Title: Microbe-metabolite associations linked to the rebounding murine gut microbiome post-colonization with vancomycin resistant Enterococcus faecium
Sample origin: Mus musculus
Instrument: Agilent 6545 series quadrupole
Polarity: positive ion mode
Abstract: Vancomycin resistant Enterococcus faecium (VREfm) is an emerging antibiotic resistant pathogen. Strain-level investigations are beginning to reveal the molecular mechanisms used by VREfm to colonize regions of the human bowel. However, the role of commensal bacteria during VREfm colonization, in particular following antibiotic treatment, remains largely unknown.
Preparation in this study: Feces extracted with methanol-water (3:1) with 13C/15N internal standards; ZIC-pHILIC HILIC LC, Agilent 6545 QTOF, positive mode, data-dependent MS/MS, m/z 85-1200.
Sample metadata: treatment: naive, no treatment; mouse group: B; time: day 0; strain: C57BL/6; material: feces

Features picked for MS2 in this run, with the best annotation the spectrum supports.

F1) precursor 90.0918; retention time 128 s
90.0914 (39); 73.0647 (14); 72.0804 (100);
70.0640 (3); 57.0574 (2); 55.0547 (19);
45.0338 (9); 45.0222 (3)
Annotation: C4H12NO+; most likely C4H11NO as [M+H]+. No structure assigned.
Peaks:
  90.0914: C4H12NO+ (precursor)
  73.0647: C4H9O+
  72.0804: C4H10N+
  55.0547: C4H7+
  45.0338: C2H5O+
Possible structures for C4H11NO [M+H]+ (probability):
  Dimethylethanolamine, CN(C)CCO 0.40
  4-Amino-1-butanol, NCCCCO 0.09
  3-aminobutan-2-ol, CC(N)C(C)O 0.04
  not listed 0.47

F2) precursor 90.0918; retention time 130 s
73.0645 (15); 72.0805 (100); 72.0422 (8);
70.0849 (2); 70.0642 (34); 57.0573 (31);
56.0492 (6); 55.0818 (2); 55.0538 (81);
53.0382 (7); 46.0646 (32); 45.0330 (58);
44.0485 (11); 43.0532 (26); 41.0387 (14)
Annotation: Composition C4H12NO+; not identified further.
Peaks:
  73.0645: C4H9O+
  72.0805: C4H10N+
  56.0492: C3H6N+
  55.0538: C4H7+
  46.0646: C2H8N+
  45.0330: C2H5O+
  44.0485: C2H6N+
  43.0532: C3H7+
  41.0387: C3H5+

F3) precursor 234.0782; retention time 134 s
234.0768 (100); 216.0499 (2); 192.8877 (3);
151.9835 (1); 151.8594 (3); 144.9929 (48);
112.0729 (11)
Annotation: C7H17NNaO4S+; most likely C7H17NO4S as [M+Na]+. No structure assigned.
Peaks:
  234.0768: C7H17NNaO4S+ (precursor)
  144.9929: C3H6NaO3S+
  112.0729: C4H11NNaO+
Possible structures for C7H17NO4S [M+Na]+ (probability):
  C[N+](C)(CCO)CCCS(=O)(=O)[O-] 0.32
  not listed 0.68

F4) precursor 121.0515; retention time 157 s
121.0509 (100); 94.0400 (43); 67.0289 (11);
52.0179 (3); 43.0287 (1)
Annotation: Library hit: Purine; C5H4N4; [M+H]+; c1ncc2nc[nH]c2n1.
Peaks:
  121.0509: C5H5N4+ (precursor)
  94.0400: C4H4N3+
  67.0289: C3H3N2+
  52.0179: C3H2N+

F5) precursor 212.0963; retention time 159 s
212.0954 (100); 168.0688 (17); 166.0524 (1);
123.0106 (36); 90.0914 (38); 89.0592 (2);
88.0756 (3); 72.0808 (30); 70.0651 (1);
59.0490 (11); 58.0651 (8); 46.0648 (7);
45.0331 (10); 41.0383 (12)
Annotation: Composition C7H18NO4S+; not identified further.
Peaks:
  212.0954: C7H18NO4S+ (precursor)
  168.0688: C5H14NO3S+
  123.0106: C3H7O3S+
  90.0914: C4H12NO+
  89.0592: C4H9O2+
  88.0756: C4H10NO+
  72.0808: C4H10N+
  59.0490: C3H7O+
  58.0651: C3H8N+
  46.0648: C2H8N+
  45.0331: C2H5O+
  41.0383: C3H5+

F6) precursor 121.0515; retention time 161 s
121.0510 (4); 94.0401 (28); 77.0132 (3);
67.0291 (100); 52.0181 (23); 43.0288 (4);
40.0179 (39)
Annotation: [M+H]+, C5H4N4, c1ncc2nc[nH]c2n1, Purine [level 2].
Peaks:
  121.0510: C5H5N4+ (precursor)
  94.0401: C4H4N3+
  67.0291: C3H3N2+
  52.0181: C3H2N+
  40.0179: C2H2N+

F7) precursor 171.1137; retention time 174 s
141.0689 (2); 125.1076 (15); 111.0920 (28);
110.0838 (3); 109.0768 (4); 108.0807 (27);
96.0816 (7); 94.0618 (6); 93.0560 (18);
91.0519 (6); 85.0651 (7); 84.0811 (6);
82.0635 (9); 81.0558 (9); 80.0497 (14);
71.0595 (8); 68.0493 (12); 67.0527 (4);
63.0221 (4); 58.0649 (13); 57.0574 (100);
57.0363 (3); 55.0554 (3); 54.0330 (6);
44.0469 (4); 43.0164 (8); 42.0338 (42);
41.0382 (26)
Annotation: C8H15N2O2+; most likely C8H14N2O2 as [M+H]+. No structure assigned.
Peaks:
  125.1076: C7H13N2+
  111.0920: C6H11N2+
  108.0807: C7H10N+
  85.0651: C5H9O+
  84.0811: C5H10N+
  80.0497: C5H6N+
  71.0595: C3H7N2+
  68.0493: C4H6N+
  63.0221: C5H3+
  58.0649: C3H8N+
  54.0330: C3H4N+
  42.0338: C2H4N+
  41.0382: C3H5+

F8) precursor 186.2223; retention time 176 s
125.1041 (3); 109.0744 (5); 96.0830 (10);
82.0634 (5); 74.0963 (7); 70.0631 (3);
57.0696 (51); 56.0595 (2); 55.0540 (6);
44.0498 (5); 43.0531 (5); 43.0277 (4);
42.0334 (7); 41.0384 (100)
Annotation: Composition C12H28N+; not identified further. Likely class: Organonitrogen compounds.
Peaks:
  74.0963: C4H12N+
  57.0696: C4H9+
  55.0540: C4H7+
  44.0498: C2H6N+
  41.0384: C3H5+

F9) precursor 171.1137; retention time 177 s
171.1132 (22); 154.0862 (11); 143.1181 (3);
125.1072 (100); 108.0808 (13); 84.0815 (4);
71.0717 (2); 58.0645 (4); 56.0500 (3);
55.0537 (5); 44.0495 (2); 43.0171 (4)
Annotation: Composition C8H15N2O2+; not identified further.
Peaks:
  171.1132: C8H15N2O2+ (precursor)
  154.0862: C8H12NO2+
  125.1072: C7H13N2+
  108.0808: C7H10N+
  58.0645: C3H8N+
  55.0537: C4H7+
  43.0171: C2H3O+

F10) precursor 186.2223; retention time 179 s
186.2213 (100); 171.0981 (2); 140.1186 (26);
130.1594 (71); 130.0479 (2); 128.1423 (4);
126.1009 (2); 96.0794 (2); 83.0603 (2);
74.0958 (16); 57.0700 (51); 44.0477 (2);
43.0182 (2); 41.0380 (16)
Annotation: Composition C12H28N+; not identified further.
Peaks:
  186.2213: C12H28N+ (precursor)
  130.1594: C8H20N+
  128.1423: C8H18N+
  74.0958: C4H12N+
  57.0700: C4H9+
  41.0380: C3H5+

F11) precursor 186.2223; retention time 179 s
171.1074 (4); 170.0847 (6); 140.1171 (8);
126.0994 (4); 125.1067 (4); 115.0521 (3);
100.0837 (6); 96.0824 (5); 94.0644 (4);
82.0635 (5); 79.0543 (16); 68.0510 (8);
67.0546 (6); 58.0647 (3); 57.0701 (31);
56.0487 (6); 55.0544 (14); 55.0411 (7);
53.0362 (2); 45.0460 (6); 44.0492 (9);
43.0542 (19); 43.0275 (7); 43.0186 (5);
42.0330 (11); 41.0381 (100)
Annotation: Composition C12H28N+; not identified further.
Peaks:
  57.0701: C4H9+
  55.0544: C4H7+
  44.0492: C2H6N+
  43.0542: C3H7+
  41.0381: C3H5+

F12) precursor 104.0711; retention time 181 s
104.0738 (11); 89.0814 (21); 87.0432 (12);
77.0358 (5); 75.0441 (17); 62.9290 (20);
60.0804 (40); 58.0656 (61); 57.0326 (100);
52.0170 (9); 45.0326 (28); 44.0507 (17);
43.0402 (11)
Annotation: C4H10NO2+; most likely C4H9NO2 as [M+H]+. No structure assigned.
Peaks:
  87.0432: C4H7O2+
  75.0441: C3H7O2+
  60.0804: C3H10N+
  58.0656: C3H8N+
  57.0326: C3H5O+
  45.0326: C2H5O+
Possible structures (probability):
  3-aminoisobutanoic acid, CC(CN)C(=O)O as [M+H]+ 0.10
  carboxy(trimethyl)azanium, C[N+](C)(C)C(=O)O as [M]+ 0.06
  gamma-Aminobutyric acid, NCCCC(=O)O as [M+H]+ 0.04
  not listed 0.80

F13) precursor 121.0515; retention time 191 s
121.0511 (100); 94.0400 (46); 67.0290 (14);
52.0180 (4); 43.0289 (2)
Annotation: [M+H]+ of Purine (C5H4N4); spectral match. c1ncc2nc[nH]c2n1.
Peaks:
  121.0511: C5H5N4+ (precursor)
  94.0400: C4H4N3+
  67.0290: C3H3N2+
  52.0180: C3H2N+

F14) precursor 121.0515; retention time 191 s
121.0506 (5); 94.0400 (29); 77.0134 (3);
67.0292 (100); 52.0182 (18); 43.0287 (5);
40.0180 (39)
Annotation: Level 2: Purine | C5H4N4 | [M+H]+ | c1ncc2nc[nH]c2n1.
Peaks:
  121.0506: C5H5N4+ (precursor)
  94.0400: C4H4N3+
  67.0292: C3H3N2+
  52.0182: C3H2N+
  40.0180: C2H2N+

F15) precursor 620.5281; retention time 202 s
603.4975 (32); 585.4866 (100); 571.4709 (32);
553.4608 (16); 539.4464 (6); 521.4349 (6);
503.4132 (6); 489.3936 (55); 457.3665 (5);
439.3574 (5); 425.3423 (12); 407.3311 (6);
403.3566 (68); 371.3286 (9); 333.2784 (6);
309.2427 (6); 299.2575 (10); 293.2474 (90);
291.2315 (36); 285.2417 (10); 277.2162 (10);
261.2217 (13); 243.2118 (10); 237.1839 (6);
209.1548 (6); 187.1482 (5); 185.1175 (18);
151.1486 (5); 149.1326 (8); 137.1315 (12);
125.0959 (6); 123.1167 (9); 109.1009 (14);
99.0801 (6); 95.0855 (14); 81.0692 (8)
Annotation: C38H70NO5+; most likely C38H66O5 as [M+NH4]+. No structure assigned.
Peaks:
  603.4975: C38H67O5+
  585.4866: C38H65O4+
  571.4709: C37H63O4+
  553.4608: C37H61O3+
  521.4349: C36H57O2+
  489.3936: C31H53O4+
  403.3566: C27H47O2+
  333.2784: C22H37O2+
  299.2575: C18H35O3+
  293.2474: C19H33O2+
  291.2315: C19H31O2+
  285.2417: C17H33O3+
  277.2162: C18H29O2+
  237.1839: C15H25O2+
  187.1482: C14H19+
  185.1175: C10H17O3+
  151.1486: C11H19+
  149.1326: C11H17+
  137.1315: C10H17+
  125.0959: C8H13O+
  123.1167: C9H15+
  109.1009: C8H13+
  99.0801: C6H11O+
  95.0855: C7H11+
  81.0692: C6H9+

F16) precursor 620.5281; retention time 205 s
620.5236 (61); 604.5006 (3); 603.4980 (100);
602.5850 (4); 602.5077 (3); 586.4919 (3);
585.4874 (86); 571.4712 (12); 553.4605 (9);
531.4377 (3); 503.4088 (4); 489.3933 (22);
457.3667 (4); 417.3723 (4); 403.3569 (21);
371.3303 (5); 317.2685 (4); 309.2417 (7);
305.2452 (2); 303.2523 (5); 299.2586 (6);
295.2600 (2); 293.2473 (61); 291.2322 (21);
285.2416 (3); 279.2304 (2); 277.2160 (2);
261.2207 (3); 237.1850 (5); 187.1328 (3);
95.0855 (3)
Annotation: C38H70NO5+; most likely C38H66O5 as [M+NH4]+. No structure assigned.
Peaks:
  620.5236: C38H70NO5+ (precursor)
  603.4980: C38H67O5+
  585.4874: C38H65O4+
  571.4712: C37H63O4+
  553.4605: C37H61O3+
  489.3933: C31H53O4+
  403.3569: C27H47O2+
  371.3303: C26H43O+
  309.2417: C19H33O3+
  303.2523: C17H35O4+
  293.2473: C19H33O2+
  237.1850: C15H25O2+

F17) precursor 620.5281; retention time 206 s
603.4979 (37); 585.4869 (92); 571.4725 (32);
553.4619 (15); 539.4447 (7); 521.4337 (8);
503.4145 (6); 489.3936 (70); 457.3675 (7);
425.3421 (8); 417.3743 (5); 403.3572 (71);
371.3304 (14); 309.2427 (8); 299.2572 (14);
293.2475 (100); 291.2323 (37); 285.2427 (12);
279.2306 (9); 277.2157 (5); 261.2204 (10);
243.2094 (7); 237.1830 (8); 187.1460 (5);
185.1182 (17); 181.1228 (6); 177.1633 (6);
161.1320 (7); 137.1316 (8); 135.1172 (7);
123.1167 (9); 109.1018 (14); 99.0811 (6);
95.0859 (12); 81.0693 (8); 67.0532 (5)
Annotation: C38H70NO5+; most likely C38H66O5 as [M+NH4]+. No structure assigned.
Peaks:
  603.4979: C38H67O5+
  585.4869: C38H65O4+
  539.4447: C36H59O3+
  521.4337: C36H57O2+
  489.3936: C31H53O4+
  403.3572: C27H47O2+
  371.3304: C26H43O+
  299.2572: C18H35O3+
  293.2475: C19H33O2+
  285.2427: C17H33O3+
  279.2306: C18H31O2+
  277.2157: C18H29O2+
  261.2204: C18H29O+
  243.2094: C18H27+
  181.1228: C11H17O2+
  177.1633: C13H21+
  161.1320: C12H17+
  137.1316: C10H17+
  135.1172: C10H15+
  123.1167: C9H15+
  109.1018: C8H13+
  99.0811: C6H11O+
  95.0859: C7H11+
  81.0693: C6H9+
  67.0532: C5H7+

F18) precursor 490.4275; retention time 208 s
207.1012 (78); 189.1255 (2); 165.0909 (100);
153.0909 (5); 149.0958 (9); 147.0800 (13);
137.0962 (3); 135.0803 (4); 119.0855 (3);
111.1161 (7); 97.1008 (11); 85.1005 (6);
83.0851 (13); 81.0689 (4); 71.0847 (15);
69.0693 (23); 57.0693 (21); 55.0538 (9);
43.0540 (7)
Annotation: [M+NH4]+ of alpha-TOCHOPHERYL ACETATE (C31H52O3); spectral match. CC(=O)Oc1c(C)c(C)c2c(c1C)CCC(C)(CCCC(C)CCCC(C)CCCC(C)C)O2 Chain, branch and double-bond positions are not determined.
Peaks:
  207.1012: C12H15O3+
  165.0909: C10H13O2+
  153.0909: C9H13O2+
  149.0958: C10H13O+
  147.0800: C10H11O+
  137.0962: C9H13O+
  135.0803: C9H11O+
  119.0855: C9H11+
  111.1161: C8H15+
  97.1008: C7H13+
  85.1005: C6H13+
  83.0851: C6H11+
  81.0689: C6H9+
  71.0847: C5H11+
  69.0693: C5H9+
  57.0693: C4H9+
  55.0538: C4H7+
